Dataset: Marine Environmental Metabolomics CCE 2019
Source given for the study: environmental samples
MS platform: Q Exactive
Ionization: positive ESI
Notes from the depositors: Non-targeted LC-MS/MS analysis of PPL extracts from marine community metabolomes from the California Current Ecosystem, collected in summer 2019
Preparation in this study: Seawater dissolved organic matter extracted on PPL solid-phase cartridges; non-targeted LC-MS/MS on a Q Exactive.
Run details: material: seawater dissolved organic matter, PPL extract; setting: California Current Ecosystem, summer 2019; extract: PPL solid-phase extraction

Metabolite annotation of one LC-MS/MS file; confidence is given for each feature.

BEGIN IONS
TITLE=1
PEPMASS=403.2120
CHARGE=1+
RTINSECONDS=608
95.0863 368 C7H11+
105.0704 367 C8H9+
109.0653 336 C7H9O+
119.0859 323 C9H11+
121.1014 308 C9H13+
133.1014 354 C10H13+
149.0962 316 C10H13O+
157.1012 318 C12H13+
171.1167 300 C13H15+
207.1019 335 C12H15O3+
209.1333 335 C16H17+
223.1484 297 C17H19+
251.1437 293 C18H19O+
265.1588 294 C19H21O+
269.1541 357 C18H21O2+
293.1536 395 C20H21O2+
311.1647 548 C20H23O3+ (loss of C3H8O3)
325.1800 355 C21H25O3+ (loss of C2H6O3)
343.1908 407 C21H27O4+ (loss of C2H4O2)
353.1746 330
371.1858 704 C22H27O5+ (loss of CH4O)
403.2108 999 precursor
END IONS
The ion is C23H31O6+. Estimated probability 1.00.

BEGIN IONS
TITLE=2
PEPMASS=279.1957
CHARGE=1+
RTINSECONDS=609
145.1013 49 C11H13+
159.1171 43 C12H15+
163.0755 61 C10H11O2+
163.1119 107 C11H15O+
205.1225 999 C13H17O2+ (loss of C4H10O)
219.1381 103 C14H19O2+ (loss of C3H8O)
219.1739 64
247.1330 253
247.1694 94 C16H23O2+ (loss of CH4O)
279.1957 129 precursor
END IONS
The ion is C17H27O3+. Estimated probability 1.00.

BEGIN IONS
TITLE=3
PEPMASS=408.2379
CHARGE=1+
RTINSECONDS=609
133.1014 326 C10H13+
197.1326 268 C15H17+
225.1284 268
239.1433 394
243.1381 373 C16H19O2+
253.1228 266
253.1591 304
257.1539 460 C17H21O2+
267.1384 520
271.1700 395 C18H23O2+
281.1539 582 C19H21O2+
285.1492 442
285.1853 271 C19H25O2+
299.1643 913 C19H23O3+
313.1805 459 C20H25O3+ (loss of C2H9NO3)
317.1757 406 C19H25O4+ (loss of C3H9NO2)
327.1598 775 C20H23O4+ (loss of C2H11NO2)
331.1901 724
341.1753 498 C21H25O4+ (loss of CH9NO2)
359.1856 999 C21H27O5+ (loss of CH7NO)
373.1998 261
391.2110 304
END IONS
Ion C22H34NO6+, likely [M+NH4]+ of C22H30O6; structure open. Estimated probability 0.98.

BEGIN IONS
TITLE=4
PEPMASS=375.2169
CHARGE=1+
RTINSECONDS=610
95.0861 369 C7H11+
107.0860 387 C8H11+
119.0858 416 C9H11+
133.1012 401 C10H13+
157.1015 443 C12H13+
171.1169 433 C13H15+
173.0961 369 C12H13O+
209.1333 394 C16H17+
213.1273 375 C15H17O+
227.1427 417
241.1232 506 C16H17O2+
255.1384 720 C17H19O2+
269.1541 488 C18H21O2+
283.1329 656
283.1693 734 C19H23O2+ (loss of C3H8O3)
297.1491 443 C19H21O3+ (loss of C3H10O2)
297.1855 501 C20H25O2+ (loss of C2H6O3)
315.1596 662 C19H23O4+ (loss of C3H8O)
315.1960 756 C20H27O3+ (loss of C2H4O2)
343.1536 598
343.1911 999 C21H27O4+ (loss of CH4O)
375.2169 563 precursor
END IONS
The ion is C22H31O5+. Estimated probability 1.00.

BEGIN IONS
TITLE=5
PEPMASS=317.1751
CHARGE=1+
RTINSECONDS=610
81.0705 294 C6H9+
119.0858 321 C9H11+
145.1010 294 C11H13+
149.0965 290 C10H13O+
159.1171 341 C12H15+
171.1170 314 C13H15+
183.1172 407 C14H15+
197.1327 554 C15H17+
211.1485 427 C16H19+
225.1273 394 C16H17O+ (loss of C3H8O3)
229.1232 273 C15H17O2+ (loss of C4H8O2)
239.1433 420 C17H19O+ (loss of C2H6O3)
243.1382 574 C16H19O2+ (loss of C3H6O2)
257.1163 316
257.1538 999 C17H21O2+ (loss of C2H4O2)
268.1987 332
271.2049 319
285.1491 927 C18H21O3+ (loss of CH4O)
285.1848 279
299.1646 332 C19H23O3+ (loss of H2O)
299.2005 397
317.1749 902 precursor
END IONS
The ion is C19H25O4+. Estimated probability 0.99.

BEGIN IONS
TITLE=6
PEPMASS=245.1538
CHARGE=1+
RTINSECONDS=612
121.0654 79 C8H9O+
133.1014 59 C10H13+
135.1170 61 C10H15+
137.0965 106 C9H13O+
143.0856 107 C11H11+
145.1013 77 C11H13+
149.0961 162 C10H13O+ (loss of C6H8O)
157.1015 152 C12H13+ (loss of C4H8O2)
159.1173 70 C12H15+ (loss of C4H6O2)
161.0965 72 C11H13O+ (loss of C5H8O)
171.1168 142 C13H15+ (loss of C3H6O2)
185.0966 120 C13H13O+ (loss of C3H8O)
185.1326 354 C14H17+ (loss of C2H4O2)
187.1119 48 C13H15O+ (loss of C3H6O)
189.0910 76 C12H13O2+ (loss of C4H8)
199.1482 130 C15H19+ (loss of CH2O2)
203.1069 88 C13H15O2+ (loss of C3H6)
203.1434 50 C14H19O+ (loss of C2H2O)
213.0911 65
217.1591 50 C15H21O+ (loss of CO)
227.1431 195 C16H19O+ (loss of H2O)
245.1538 999 precursor
END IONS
The ion is C16H21O2+. Estimated probability 1.00.

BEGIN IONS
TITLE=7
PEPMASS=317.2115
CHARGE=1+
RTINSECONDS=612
93.0705 128 C7H9+
95.0861 128 C7H11+
107.0862 146 C8H11+
119.0858 145 C9H11+
133.1014 131 C10H13+
145.1013 144 C11H13+
171.1172 149 C13H15+
173.0965 127 C12H13O+
183.1171 174 C14H15+
197.1327 236 C15H17+
211.1478 169
225.1276 231
239.1430 186 C17H19O+ (loss of C3H10O2)
243.1384 251 C16H19O2+ (loss of C4H10O)
257.1179 142
257.1540 431 C17H21O2+ (loss of C3H8O)
268.1991 143
271.2060 152 C19H27O+ (loss of CH2O2)
285.1490 397
285.1846 132
299.2010 164 C20H27O2+ (loss of H2O)
317.2118 999 precursor
END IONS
The ion is C20H29O3+. Estimated probability 1.00.

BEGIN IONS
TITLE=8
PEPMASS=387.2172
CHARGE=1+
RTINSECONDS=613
95.0861 284 C7H11+
99.0447 337 C5H7O2+
107.0860 360 C8H11+
109.1016 290 C8H13+
119.0858 356 C9H11+
121.1016 302 C9H13+
157.1012 315 C12H13+
159.1167 335 C12H15+
161.0969 286 C11H13O+
171.1171 317 C13H15+
213.1276 330 C15H17O+
239.1436 301 C17H19O+
267.1394 331 C18H19O2+
281.1539 331 C19H21O2+
295.1696 441 C20H23O2+ (loss of C3H8O3)
309.1852 411 C21H25O2+ (loss of C2H6O3)
313.1797 279
327.1593 298 C20H23O4+ (loss of C3H8O)
327.1955 425 C21H27O3+ (loss of C2H4O2)
355.1515 342
355.1925 529 C22H27O4+ (loss of CH4O)
387.2184 999 precursor
END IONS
The ion is C23H31O5+. Estimated probability 1.00.

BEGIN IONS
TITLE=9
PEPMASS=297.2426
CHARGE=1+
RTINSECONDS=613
81.0705 176 C6H9+
83.0862 119 C6H11+
93.0705 118 C7H9+
95.0861 365 C7H11+
107.0860 225 C8H11+
109.1017 943 C8H13+
111.0808 142 C7H11O+
119.0861 119 C9H11+
121.1015 302 C9H13+
123.1172 275 C9H15+
135.1170 151 C10H15+
137.0963 453 C9H13O+
137.1326 149 C10H17+
139.1120 165 C9H15O+
149.1327 450 C11H17+
151.1118 133 C10H15O+
151.1484 125 C11H19+
203.1793 159 C15H23+ (loss of C3H10O3)
233.2264 252 C17H29+ (loss of CH2O2 + H2O)
237.1282 143
261.2215 193 C18H29O+ (loss of 2 H2O)
279.2320 999 C18H31O2+ (loss of H2O)
END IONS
The ion is C18H33O3+. Estimated probability 1.00.

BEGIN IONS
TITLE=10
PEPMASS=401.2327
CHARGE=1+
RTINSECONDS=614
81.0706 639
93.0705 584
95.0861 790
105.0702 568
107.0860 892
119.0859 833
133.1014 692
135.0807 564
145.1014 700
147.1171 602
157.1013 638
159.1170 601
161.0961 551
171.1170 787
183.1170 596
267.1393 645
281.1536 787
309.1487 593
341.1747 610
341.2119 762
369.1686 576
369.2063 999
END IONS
Unassigned.

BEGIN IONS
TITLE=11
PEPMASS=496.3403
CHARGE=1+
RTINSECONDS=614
86.0971 191 C5H12N+
104.1075 857 C5H14NO+
125.0001 80 C2H6O4P+
184.0735 999 C5H15NO4P+
478.3298 87 C24H49NO6P+ (loss of H2O)
496.3402 193 precursor
END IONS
Lipid: LPC 16:0 (C24H50NO7P, [M+H]+).

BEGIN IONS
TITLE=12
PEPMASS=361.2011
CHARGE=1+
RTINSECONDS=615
95.0861 299 C7H11+
107.0861 398 C8H11+
119.0859 323 C9H11+
121.1015 284 C9H13+
129.0186 999 C5H5O4+
133.1014 268 C10H13+
135.0806 251 C9H11O+
139.0027 287
143.0342 581 C6H7O4+
157.0135 357 C6H5O5+
171.0292 265 C7H7O5+
185.0812 562 C9H13O4+
185.1327 290 C14H17+
209.1332 290 C16H17+
269.1540 501 C18H21O2+ (loss of C3H8O3)
283.1693 281 C19H23O2+ (loss of C2H6O3)
287.1645 358 C18H23O3+ (loss of C3H6O2)
301.1804 348 C19H25O3+ (loss of C2H4O2)
311.2009 269
329.1750 794 C20H25O4+ (loss of CH4O)
343.2278 312
361.2007 648 precursor
END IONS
Ion formula probably C21H29O5+. Estimated probability 0.75.

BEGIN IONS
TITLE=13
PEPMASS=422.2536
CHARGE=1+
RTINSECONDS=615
93.0706 152 C7H9+
95.0862 176 C7H11+
119.0858 143 C9H11+
121.1017 145 C9H13+
133.1015 180 C10H13+
194.1181 347 C11H16NO2+
253.1595 160
271.1698 147 C18H23O2+
281.1538 150
285.1491 130
285.1851 152 C19H25O2+
295.1699 193 C20H23O2+
299.1645 163
313.1445 128
313.1806 359 C20H25O3+
327.1958 237 C21H27O3+ (loss of C2H9NO3)
341.1754 237 C21H25O4+ (loss of C2H11NO2)
345.2070 273 C21H29O4+ (loss of C2H7NO2)
355.1911 267 C22H27O4+ (loss of CH9NO2)
373.2025 496 C22H29O5+ (loss of CH7NO)
387.2161 218
405.2286 999 C23H33O6+ (loss of NH3)
END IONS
The ion is C23H36NO6+. Estimated probability 1.00.

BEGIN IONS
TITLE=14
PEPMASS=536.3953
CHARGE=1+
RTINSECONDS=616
81.0708 65 C6H9+
93.0705 66 C7H9+
95.0498 71 C6H7O+
95.0861 98 C7H11+
105.0706 67 C8H9+
107.0861 139 C8H11+
109.0653 64 C7H9O+
109.1019 92 C8H13+
119.0860 130 C9H11+
121.1018 91 C9H13+
131.0859 63 C10H11+
133.1016 90 C10H13+
145.1016 94 C11H13+
147.1170 60 C11H15+
157.1015 69 C12H13+
159.1167 83 C12H15+
161.0968 59 C11H13O+
171.1176 62 C13H15+
175.1125 77 C12H15O+
213.1276 62 C15H17O+
518.3824 72
536.3954 999 precursor
END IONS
The ion is C31H54NO6+. Estimated probability 0.98.

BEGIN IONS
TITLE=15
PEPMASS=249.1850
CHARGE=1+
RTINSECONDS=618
105.0703 39 C8H9+
107.0860 32 C8H11+
119.0861 58 C9H11+
121.1015 29 C9H13+
131.0858 28 C10H11+
133.1015 66 C10H13+
137.0600 100 C8H9O2+
147.0804 35 C10H11O+
147.1172 61 C11H15+
161.0963 42 C11H13O+ (loss of C5H12O)
161.1324 35 C12H17+ (loss of C4H8O2)
171.1168 29 C13H15+ (loss of C3H10O2)
175.1117 92 C12H15O+ (loss of C4H10O)
189.0912 34
189.1275 101 C13H17O+ (loss of C3H8O)
189.1638 40 C14H21+ (loss of C2H4O2)
193.1226 538 C12H17O2+ (loss of C4H8)
203.1795 36 C15H23+ (loss of CH2O2)
217.1230 63
231.1386 29
231.1749 29 C16H23O+ (loss of H2O)
249.1851 999 precursor
END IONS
The ion is C16H25O2+. Estimated probability 1.00.

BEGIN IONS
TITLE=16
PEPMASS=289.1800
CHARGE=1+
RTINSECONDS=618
95.0860 146 C7H11+
119.0859 140 C9H11+
133.1013 123 C10H13+
135.0809 132 C9H11O+
145.1014 151 C11H13+
159.1169 193 C12H15+
171.1171 127 C13H15+
173.0963 180 C12H13O+
173.1329 187 C13H17+
187.1121 164 C13H15O+
211.1482 140 C16H19+ (loss of C2H6O3)
213.1278 133 C15H17O+ (loss of C3H8O2)
215.1073 173 C14H15O2+ (loss of C4H10O)
215.1432 141 C15H19O+ (loss of C3H6O2)
229.1230 270 C15H17O2+ (loss of C3H8O)
229.1587 384 C16H21O+ (loss of C2H4O2)
257.1172 148
257.1537 260 C17H21O2+ (loss of CH4O)
261.1849 139 C17H25O2+ (loss of CO)
271.1695 313 C18H23O2+ (loss of H2O)
271.2056 174
289.1800 999 precursor
END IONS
The ion is C18H25O3+. Estimated probability 0.99.

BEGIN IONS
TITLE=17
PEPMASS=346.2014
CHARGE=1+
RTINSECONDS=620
95.0862 49 C7H11+
107.0859 50 C8H11+
119.0859 47 C9H11+
195.1170 89 C15H15+
209.1329 175 C16H17+
223.1122 422
237.1276 238 C17H17O+
251.2008 89
255.1387 95 C17H19O2+ (loss of C3H9NO2)
265.1225 999 C18H17O2+ (loss of C2H11NO2)
269.1539 350 C18H21O2+ (loss of C2H7NO2)
272.1728 41
286.1877 52
297.1489 642 C19H21O3+ (loss of CH7NO)
314.1829 61
329.1750 57 C20H25O4+ (loss of NH3)
329.2120 51
END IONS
The ion is C20H28NO4+. Estimated probability 0.99.

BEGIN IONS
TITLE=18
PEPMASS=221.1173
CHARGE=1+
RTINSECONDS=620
133.1013 72 C10H13+ (loss of C3H4O3)
137.0599 171 C8H9O2+ (loss of C5H8O)
161.0963 999 C11H13O+ (loss of C2H4O2)
165.0548 885 C9H9O3+ (loss of C4H8)
175.1119 236 C12H15O+ (loss of CH2O2)
179.1068 724 C11H15O2+ (loss of C2H2O)
193.1224 47 C12H17O2+ (loss of CO)
203.1068 207 C13H15O2+ (loss of H2O)
221.1172 844 precursor
END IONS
The ion is C13H17O3+. Estimated probability 1.00.

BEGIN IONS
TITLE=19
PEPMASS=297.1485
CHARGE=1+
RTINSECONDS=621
81.0706 120 C6H9+
95.0498 78 C6H7O+
95.0860 152 C7H11+
107.0860 85 C8H11+
109.1016 97 C8H13+
119.0858 87 C9H11+
121.1013 121 C9H13+
135.0808 96 C9H11O+
135.1174 82 C10H15+
195.1168 95 C15H15+
208.0883 132 C15H12O+•
209.1327 111 C16H17+ (loss of C3H4O3)
222.1042 303 C16H14O+•
223.1126 137 C16H15O+ (loss of C3H6O2)
223.1492 95 C17H19+ (loss of C2H2O3)
237.1277 999 C17H17O+ (loss of C2H4O2)
237.1639 98
255.1384 77 C17H19O2+ (loss of C2H2O)
265.1228 364 C18H17O2+ (loss of CH4O)
279.1745 95
279.2307 119
297.1490 412 precursor
END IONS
The ion is C19H21O3+. Estimated probability 1.00.

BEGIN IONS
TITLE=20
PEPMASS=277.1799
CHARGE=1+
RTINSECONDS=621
107.0858 230 C8H11+
109.0290 239 C6H5O2+
119.0861 189 C9H11+
121.1016 173 C9H13+
133.1013 197 C10H13+
135.0808 215 C9H11O+
143.0859 175 C11H11+
157.1016 237 C12H13+
161.0962 999 C11H13O+
161.1330 166 C12H17+
165.0553 237 C9H9O3+
171.1163 214
175.1117 333 C12H15O+
185.1330 168 C14H17+ (loss of C3H8O3)
199.1486 184 C15H19+ (loss of C2H6O3)
203.1069 765 C13H15O2+ (loss of C4H10O)
203.1444 227 C14H19O+ (loss of C3H6O2)
217.1236 322 C14H17O2+ (loss of C3H8O)
217.1580 339
221.1172 739 C13H17O3+ (loss of C4H8)
245.1536 390
277.1811 600 precursor
END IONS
The ion is C17H25O3+. Estimated probability 1.00.
